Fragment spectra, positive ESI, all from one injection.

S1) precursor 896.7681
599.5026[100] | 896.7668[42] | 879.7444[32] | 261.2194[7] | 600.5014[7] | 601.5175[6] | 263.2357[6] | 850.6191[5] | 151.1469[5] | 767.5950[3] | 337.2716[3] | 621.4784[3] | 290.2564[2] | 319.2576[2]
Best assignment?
[M+NH4]+ of TG 54:6, C57H98O6 (rule-based lipid annotation). Eluted at 725 s.
Peak assignments: 263.2357 = C18H31O+; 599.5026 = C39H67O4+; 601.5175 = C39H69O4+; 879.7444 = C57H99O6+; 896.7668 = C57H102NO6+ (precursor)

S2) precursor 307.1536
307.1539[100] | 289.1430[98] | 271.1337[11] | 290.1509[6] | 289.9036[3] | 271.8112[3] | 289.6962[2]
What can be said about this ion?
Ion C17H23O5+, likely [M+H]+ of C17H22O5; structure open. Estimated probability 0.79. Eluted at 651 s.
Peak assignments: 271.1337 = C17H19O3+; 289.1430 = C17H21O4+; 307.1539 = C17H23O5+ (precursor)

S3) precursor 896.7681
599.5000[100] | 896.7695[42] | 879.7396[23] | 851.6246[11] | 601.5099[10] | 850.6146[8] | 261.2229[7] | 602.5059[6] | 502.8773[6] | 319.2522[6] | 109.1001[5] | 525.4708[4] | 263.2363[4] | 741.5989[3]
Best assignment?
Level 3: TG 54:6 | C57H98O6 | [M+NH4]+. Eluted at 731 s.
Peak assignments: 109.1001 = C8H13+; 599.5000 = C39H67O4+; 879.7396 = C57H99O6+; 896.7695 = C57H102NO6+ (precursor)

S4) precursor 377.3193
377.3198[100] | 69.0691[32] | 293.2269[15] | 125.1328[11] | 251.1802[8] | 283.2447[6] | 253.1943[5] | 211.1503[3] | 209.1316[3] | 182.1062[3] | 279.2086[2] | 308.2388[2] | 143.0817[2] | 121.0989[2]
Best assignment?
Composition C28H41+; not identified further. Likely class: Steroids and steroid derivatives. Estimated probability 0.99. Eluted at 737 s.
Peak assignments: 69.0691 = C5H9+; 125.1328 = C9H17+; 209.1316 = C16H17+; 251.1802 = C19H23+; 253.1943 = C19H25+; 293.2269 = C22H29+; 377.3198 = C28H41+ (precursor)

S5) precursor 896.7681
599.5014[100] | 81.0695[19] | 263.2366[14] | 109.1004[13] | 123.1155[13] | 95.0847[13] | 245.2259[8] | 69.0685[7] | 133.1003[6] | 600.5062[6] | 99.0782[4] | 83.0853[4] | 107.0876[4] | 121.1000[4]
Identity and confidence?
Lipid: TG 54:6 (C57H98O6, [M+NH4]+). Sum composition; the individual chains are not resolved. Eluted at 729 s.
Peak assignments: 81.0695 = C6H9+; 95.0847 = C7H11+; 109.1004 = C8H13+; 133.1003 = C10H13+; 245.2259 = C18H29+; 263.2366 = C18H31O+; 599.5014 = C39H67O4+

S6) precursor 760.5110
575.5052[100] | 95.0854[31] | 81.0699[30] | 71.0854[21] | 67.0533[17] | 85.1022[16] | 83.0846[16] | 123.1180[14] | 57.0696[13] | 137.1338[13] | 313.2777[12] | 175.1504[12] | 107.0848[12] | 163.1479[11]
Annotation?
phosphatidylserine; PS 34:2; C40H74NO10P; [M+H]+. Eluted at 807 s.
Peak assignments: 57.0696 = C4H9+; 67.0533 = C5H7+; 71.0854 = C5H11+; 81.0699 = C6H9+; 83.0846 = C6H11+; 95.0854 = C7H11+; 107.0848 = C8H11+; 163.1479 = C12H19+; 575.5052 = C37H67O4+

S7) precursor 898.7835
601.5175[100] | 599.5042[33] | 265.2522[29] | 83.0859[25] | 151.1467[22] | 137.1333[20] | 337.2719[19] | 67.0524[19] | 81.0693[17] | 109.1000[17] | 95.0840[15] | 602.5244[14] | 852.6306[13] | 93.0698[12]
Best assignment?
[M+NH4]+ of TG 54:5, C57H100O6 (rule-based lipid annotation). Sum composition; the individual chains are not resolved. Eluted at 742 s.
Peak assignments: 81.0693 = C6H9+; 83.0859 = C6H11+; 93.0698 = C7H9+; 137.1333 = C10H17+; 265.2522 = C18H33O+; 337.2719 = C21H37O3+; 599.5042 = C39H67O4+; 601.5175 = C39H69O4+; 602.5244 = C39H70O4+•

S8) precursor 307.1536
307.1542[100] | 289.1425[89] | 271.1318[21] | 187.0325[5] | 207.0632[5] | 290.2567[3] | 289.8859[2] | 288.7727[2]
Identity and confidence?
Ion C17H23O5+, likely [M+H]+ of C17H22O5; structure open. Estimated probability 0.82. Eluted at 646 s.
Peak assignments: 271.1318 = C17H19O3+; 289.1425 = C17H21O4+; 307.1542 = C17H23O5+ (precursor)
Possible structures for C17H22O5 [M+H]+ (probability): 0.14 5-Oxolasiodiplodin, COc1cc(O)cc2c1C(=O)OC(C)CC(=O)CCCCC2; 0.03 COc1cc(C(O)CCC(=O)O)c(OC)c2c1C1CCC2C1; 0.83 none of these

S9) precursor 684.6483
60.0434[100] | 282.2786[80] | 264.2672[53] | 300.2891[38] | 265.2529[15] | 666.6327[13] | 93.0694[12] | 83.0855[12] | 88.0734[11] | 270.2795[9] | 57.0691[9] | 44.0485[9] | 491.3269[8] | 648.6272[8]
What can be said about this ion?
Ion C42H86NO5+, likely [M+H]+ of C42H85NO5; structure open. Likely class: Sphingolipids. Estimated probability 0.96. Eluted at 670 s.
Peak assignments: 44.0485 = C2H6N+; 57.0691 = C4H9+; 60.0434 = C2H6NO+; 83.0855 = C6H11+; 93.0694 = C7H9+; 264.2672 = C18H34N+; 265.2529 = C18H33O+; 270.2795 = C17H36NO+; 282.2786 = C18H36NO+; 300.2891 = C18H38NO2+; 648.6272 = C42H82NO3+

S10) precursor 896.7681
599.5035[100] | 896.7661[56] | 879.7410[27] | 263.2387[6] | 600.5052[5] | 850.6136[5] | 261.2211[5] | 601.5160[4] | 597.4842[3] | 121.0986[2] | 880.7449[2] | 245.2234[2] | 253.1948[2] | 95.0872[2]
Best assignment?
Lipid: TG 54:6 (C57H98O6, [M+NH4]+). Eluted at 727 s.
Peak assignments: 261.2211 = C18H29O+; 599.5035 = C39H67O4+; 879.7410 = C57H99O6+; 896.7661 = C57H102NO6+ (precursor)

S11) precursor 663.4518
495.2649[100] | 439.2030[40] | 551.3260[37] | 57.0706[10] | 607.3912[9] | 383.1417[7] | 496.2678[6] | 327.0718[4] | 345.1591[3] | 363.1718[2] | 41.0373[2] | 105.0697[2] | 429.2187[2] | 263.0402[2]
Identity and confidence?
Level 2: Tris(2,4-di-tert-butylphenyl)phosphate | C42H63O4P | [M+H]+ | CC(C)(C)c1ccc(OP(=O)(Oc2ccc(C(C)(C)C)cc2C(C)(C)C)Oc2ccc(C(C)(C)C)cc2C(C)(C)C)c(C(C)(C)C)c1. (Organic acids and derivatives > Organic phosphoric acids and derivatives). Eluted at 663 s.
Peak assignments: 383.1417 = C22H24O4P+; 439.2030 = C26H32O4P+; 495.2649 = C30H40O4P+; 551.3260 = C34H48O4P+; 607.3912 = C38H56O4P+

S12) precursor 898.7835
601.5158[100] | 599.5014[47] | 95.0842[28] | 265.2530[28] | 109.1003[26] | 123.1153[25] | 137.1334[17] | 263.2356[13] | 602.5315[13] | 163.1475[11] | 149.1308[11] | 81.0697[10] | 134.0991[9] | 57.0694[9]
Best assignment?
Level 3: TG 54:5 | C57H100O6 | [M+NH4]+. Sum composition; the individual chains are not resolved. Eluted at 736 s.
Peak assignments: 57.0694 = C4H9+; 81.0697 = C6H9+; 109.1003 = C8H13+; 163.1475 = C12H19+; 263.2356 = C18H31O+; 265.2530 = C18H33O+; 599.5014 = C39H67O4+; 601.5158 = C39H69O4+

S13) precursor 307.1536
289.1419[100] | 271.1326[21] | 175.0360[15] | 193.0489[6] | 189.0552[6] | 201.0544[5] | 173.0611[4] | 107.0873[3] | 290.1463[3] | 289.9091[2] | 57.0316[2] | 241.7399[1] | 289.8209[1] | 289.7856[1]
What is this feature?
Ion C17H23O5+, likely [M+H]+ of C17H22O5; structure open. Estimated probability 0.95. Eluted at 649 s.
Peak assignments: 189.0552 = C11H9O3+; 193.0489 = C10H9O4+; 271.1326 = C17H19O3+; 289.1419 = C17H21O4+

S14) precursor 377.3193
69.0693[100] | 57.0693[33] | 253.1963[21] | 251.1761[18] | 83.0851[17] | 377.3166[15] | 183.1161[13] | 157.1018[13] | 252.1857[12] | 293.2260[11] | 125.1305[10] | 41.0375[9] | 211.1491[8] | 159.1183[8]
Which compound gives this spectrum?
Composition C28H41+; not identified further. Likely class: Steroids and steroid derivatives. Estimated probability 1.00. Eluted at 724 s.
Peak assignments: 41.0375 = C3H5+; 57.0693 = C4H9+; 69.0693 = C5H9+; 83.0851 = C6H11+; 157.1018 = C12H13+; 183.1161 = C14H15+; 293.2260 = C22H29+; 377.3166 = C28H41+ (precursor)

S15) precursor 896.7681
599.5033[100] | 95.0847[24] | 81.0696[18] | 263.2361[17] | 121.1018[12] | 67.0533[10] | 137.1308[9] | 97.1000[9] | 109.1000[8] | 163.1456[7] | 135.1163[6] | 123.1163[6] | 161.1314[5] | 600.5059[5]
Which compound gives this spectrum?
Level 3: TG 54:6 | C57H98O6 | [M+NH4]+. Eluted at 725 s.
Peak assignments: 67.0533 = C5H7+; 81.0696 = C6H9+; 95.0847 = C7H11+; 121.1018 = C9H13+; 123.1163 = C9H15+; 135.1163 = C10H15+; 161.1314 = C12H17+; 263.2361 = C18H31O+; 599.5033 = C39H67O4+

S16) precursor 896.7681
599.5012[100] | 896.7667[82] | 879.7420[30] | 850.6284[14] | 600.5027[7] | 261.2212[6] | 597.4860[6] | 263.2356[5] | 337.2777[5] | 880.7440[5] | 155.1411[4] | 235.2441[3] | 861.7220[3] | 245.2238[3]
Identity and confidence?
triacylglycerol; TG 54:6; C57H98O6; [M+NH4]+. Eluted at 729 s.
Peak assignments: 261.2212 = C18H29O+; 263.2356 = C18H31O+; 597.4860 = C39H65O4+; 599.5012 = C39H67O4+; 879.7420 = C57H99O6+; 896.7667 = C57H102NO6+ (precursor)

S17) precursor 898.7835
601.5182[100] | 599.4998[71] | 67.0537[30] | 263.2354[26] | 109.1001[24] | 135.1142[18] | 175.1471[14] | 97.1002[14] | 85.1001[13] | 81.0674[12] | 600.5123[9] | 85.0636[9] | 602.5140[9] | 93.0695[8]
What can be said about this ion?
triacylglycerol; TG 54:5; C57H100O6; [M+NH4]+. Eluted at 738 s.
Peak assignments: 67.0537 = C5H7+; 93.0695 = C7H9+; 97.1002 = C7H13+; 109.1001 = C8H13+; 175.1471 = C13H19+; 601.5182 = C39H69O4+; 602.5140 = C38H68NO4+

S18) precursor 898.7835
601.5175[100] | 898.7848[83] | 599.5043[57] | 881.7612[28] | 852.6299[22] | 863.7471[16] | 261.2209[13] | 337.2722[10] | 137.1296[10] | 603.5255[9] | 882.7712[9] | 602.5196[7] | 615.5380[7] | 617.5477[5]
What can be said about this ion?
Lipid: TG 54:5 (C57H100O6, [M+NH4]+). Only the total of carbons and double bonds is known. Eluted at 742 s.
Peak assignments: 261.2209 = C18H29O+; 337.2722 = C21H37O3+; 599.5043 = C39H67O4+; 601.5175 = C39H69O4+; 617.5477 = C40H73O4+; 863.7471 = C57H99O5+; 881.7612 = C57H101O6+; 898.7848 = C57H104NO6+ (precursor)

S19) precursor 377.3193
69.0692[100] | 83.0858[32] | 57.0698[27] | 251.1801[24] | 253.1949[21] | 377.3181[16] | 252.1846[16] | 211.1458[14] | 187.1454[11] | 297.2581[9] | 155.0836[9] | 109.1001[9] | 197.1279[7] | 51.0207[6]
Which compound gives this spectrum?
Composition C28H41+; not identified further. Likely class: Steroids and steroid derivatives. Estimated probability 1.00. Eluted at 731 s.
Peak assignments: 57.0698 = C4H9+; 69.0692 = C5H9+; 83.0858 = C6H11+; 109.1001 = C8H13+; 251.1801 = C19H23+; 253.1949 = C19H25+; 297.2581 = C22H33+; 377.3181 = C28H41+ (precursor)

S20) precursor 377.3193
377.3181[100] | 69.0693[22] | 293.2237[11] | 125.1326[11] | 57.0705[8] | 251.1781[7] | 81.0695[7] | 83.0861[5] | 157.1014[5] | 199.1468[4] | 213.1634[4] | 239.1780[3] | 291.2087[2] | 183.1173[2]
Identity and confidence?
Composition C28H41+; not identified further. Likely class: Steroids and steroid derivatives. Estimated probability 0.95. Eluted at 750 s.
Peak assignments: 57.0705 = C4H9+; 69.0693 = C5H9+; 81.0695 = C6H9+; 83.0861 = C6H11+; 125.1326 = C9H17+; 157.1014 = C12H13+; 183.1173 = C14H15+; 213.1634 = C16H21+; 251.1781 = C19H23+; 377.3181 = C28H41+ (precursor)
Possible structures for C28H44O2 [M+H-2H2O]+ (probability): 0.06 CC(C)C(C)C=CC(C)C1CC=C2C3=C(CCC21C)C1(C)CCC(O)CC1(O)CC3 (in silico); 0.05 5,6-Epoxyergosterol, CC(C)C(C)C=CC(C)C1CCC2C3=CC4OC45CC(O)CCC5(C)C3CCC21C; 0.05 CC1=C(C=CC2=CCCC3(C)C2CCC3C(C)C=CC(C)C(C)C)CC(O)CC1O; 0.84 none of these

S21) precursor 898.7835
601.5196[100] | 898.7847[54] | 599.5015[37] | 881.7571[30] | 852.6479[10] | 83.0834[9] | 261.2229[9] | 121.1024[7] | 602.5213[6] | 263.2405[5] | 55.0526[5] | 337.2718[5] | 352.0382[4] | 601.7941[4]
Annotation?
[M+NH4]+ of TG 54:5, C57H100O6 (rule-based lipid annotation). Sum composition; the individual chains are not resolved. Eluted at 740 s.
Peak assignments: 599.5015 = C39H67O4+; 601.5196 = C39H69O4+; 881.7571 = C57H101O6+; 898.7847 = C57H104NO6+ (precursor)

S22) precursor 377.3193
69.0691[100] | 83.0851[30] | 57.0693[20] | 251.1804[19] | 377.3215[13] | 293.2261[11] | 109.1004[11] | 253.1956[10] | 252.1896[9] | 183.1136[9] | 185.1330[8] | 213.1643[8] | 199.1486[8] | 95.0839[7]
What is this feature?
Composition C28H41+; not identified further. Likely class: Steroids and steroid derivatives. Estimated probability 1.00. Eluted at 737 s.
Peak assignments: 57.0693 = C4H9+; 69.0691 = C5H9+; 83.0851 = C6H11+; 109.1004 = C8H13+; 185.1330 = C14H17+; 199.1486 = C15H19+; 213.1643 = C16H21+; 253.1956 = C19H25+; 293.2261 = C22H29+; 377.3215 = C28H41+ (precursor)

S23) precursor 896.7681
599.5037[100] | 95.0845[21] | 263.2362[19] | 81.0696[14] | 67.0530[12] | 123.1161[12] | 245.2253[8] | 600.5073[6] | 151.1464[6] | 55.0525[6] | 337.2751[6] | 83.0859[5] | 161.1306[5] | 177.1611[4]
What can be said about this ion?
[M+NH4]+ of TG 54:6, C57H98O6 (rule-based lipid annotation). Eluted at 727 s.
Peak assignments: 81.0696 = C6H9+; 83.0859 = C6H11+; 95.0845 = C7H11+; 123.1161 = C9H15+; 245.2253 = C18H29+; 263.2362 = C18H31O+; 599.5037 = C39H67O4+

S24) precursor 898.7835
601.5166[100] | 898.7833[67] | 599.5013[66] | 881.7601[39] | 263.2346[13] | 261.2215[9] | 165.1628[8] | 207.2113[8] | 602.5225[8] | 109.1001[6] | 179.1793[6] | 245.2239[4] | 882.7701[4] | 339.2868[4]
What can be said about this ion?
Level 3: TG 54:5 | C57H100O6 | [M+NH4]+. Sum composition; the individual chains are not resolved. Eluted at 738 s.
Peak assignments: 109.1001 = C8H13+; 165.1628 = C12H21+; 179.1793 = C13H23+; 207.2113 = C15H27+; 261.2215 = C18H29O+; 599.5013 = C39H67O4+; 601.5166 = C39H69O4+; 881.7601 = C57H101O6+; 898.7833 = C57H104NO6+ (precursor)

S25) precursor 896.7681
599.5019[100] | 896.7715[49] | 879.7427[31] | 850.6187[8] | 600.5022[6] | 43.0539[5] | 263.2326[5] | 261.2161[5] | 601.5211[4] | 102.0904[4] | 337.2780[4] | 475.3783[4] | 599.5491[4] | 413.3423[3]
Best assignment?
Lipid: TG 54:6 (C57H98O6, [M+NH4]+). Eluted at 723 s.
Peak assignments: 43.0539 = C3H7+; 102.0904 = C5H12NO+; 599.5019 = C39H67O4+; 601.5211 = C39H69O4+; 879.7427 = C57H99O6+; 896.7715 = C57H102NO6+ (precursor)

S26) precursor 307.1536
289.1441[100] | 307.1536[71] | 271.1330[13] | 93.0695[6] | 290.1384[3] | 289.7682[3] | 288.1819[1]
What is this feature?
Ion C17H23O5+, likely [M+H]+ of C17H22O5; structure open. Estimated probability 0.85. Eluted at 641 s.
Peak assignments: 93.0695 = C7H9+; 271.1330 = C17H19O3+; 289.1441 = C17H21O4+; 307.1536 = C17H23O5+ (precursor)
Possible structures for C17H22O5 [M+H]+ (probability): 0.11 5-Oxolasiodiplodin, COc1cc(O)cc2c1C(=O)OC(C)CC(=O)CCCCC2; 0.89 none of these

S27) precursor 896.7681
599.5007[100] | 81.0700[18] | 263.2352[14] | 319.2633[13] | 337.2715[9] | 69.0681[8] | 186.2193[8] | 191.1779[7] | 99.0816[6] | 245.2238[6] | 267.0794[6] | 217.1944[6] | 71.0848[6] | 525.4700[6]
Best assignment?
triacylglycerol; TG 54:6; C57H98O6; [M+NH4]+. Eluted at 731 s.
Peak assignments: 71.0848 = C5H11+; 81.0700 = C6H9+; 217.1944 = C16H25+; 319.2633 = C21H35O2+; 599.5007 = C39H67O4+

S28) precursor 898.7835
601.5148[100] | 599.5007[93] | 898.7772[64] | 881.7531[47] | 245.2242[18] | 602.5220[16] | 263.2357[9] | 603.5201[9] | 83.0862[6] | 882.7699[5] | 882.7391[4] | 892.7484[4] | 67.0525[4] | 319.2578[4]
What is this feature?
[M+NH4]+ of TG 54:5, C57H100O6 (rule-based lipid annotation). Eluted at 736 s.
Peak assignments: 83.0862 = C6H11+; 263.2357 = C18H31O+; 599.5007 = C39H67O4+; 898.7772 = C57H104NO6+ (precursor)

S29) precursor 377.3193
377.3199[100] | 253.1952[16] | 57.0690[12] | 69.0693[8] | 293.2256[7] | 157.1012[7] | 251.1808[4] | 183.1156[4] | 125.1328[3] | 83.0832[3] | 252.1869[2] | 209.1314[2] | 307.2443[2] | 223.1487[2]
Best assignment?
Composition C28H41+; not identified further. Likely class: Steroids and steroid derivatives. Estimated probability 0.95. Eluted at 733 s.
Peak assignments: 57.0690 = C4H9+; 69.0693 = C5H9+; 125.1328 = C9H17+; 157.1012 = C12H13+; 209.1314 = C16H17+; 223.1487 = C17H19+; 252.1869 = C19H24+•; 253.1952 = C19H25+; 293.2256 = C22H29+; 377.3199 = C28H41+ (precursor)
Possible structures for C28H44O2 [M+H-2H2O]+ (probability): 0.06 CC(C)C(C)C=CC(C)C1CC=C2C3=C(CCC21C)C1(C)CCC(O)CC1(O)CC3 (in silico); 0.05 5,6-Epoxyergosterol, CC(C)C(C)C=CC(C)C1CCC2C3=CC4OC45CC(O)CCC5(C)C3CCC21C; 0.05 CC1=C(C=CC2=CCCC3(C)C2CCC3C(C)C=CC(C)C(C)C)CC(O)CC1O; 0.84 none of these

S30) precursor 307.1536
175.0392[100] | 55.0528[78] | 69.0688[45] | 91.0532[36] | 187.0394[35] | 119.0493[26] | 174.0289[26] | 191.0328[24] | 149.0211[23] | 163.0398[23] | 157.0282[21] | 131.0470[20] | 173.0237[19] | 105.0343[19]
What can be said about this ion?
Composition C17H23O5+; not identified further. Estimated probability 0.98. Eluted at 644 s.
Peak assignments: 69.0688 = C5H9+; 91.0532 = C7H7+; 105.0343 = C7H5O+; 119.0493 = C8H7O+; 163.0398 = C9H7O3+; 175.0392 = C10H7O3+; 191.0328 = C10H7O4+

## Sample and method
Organism: Penicillium atrosanguineum
Instrument: 6545 Q-TOF LC/MS
Preparation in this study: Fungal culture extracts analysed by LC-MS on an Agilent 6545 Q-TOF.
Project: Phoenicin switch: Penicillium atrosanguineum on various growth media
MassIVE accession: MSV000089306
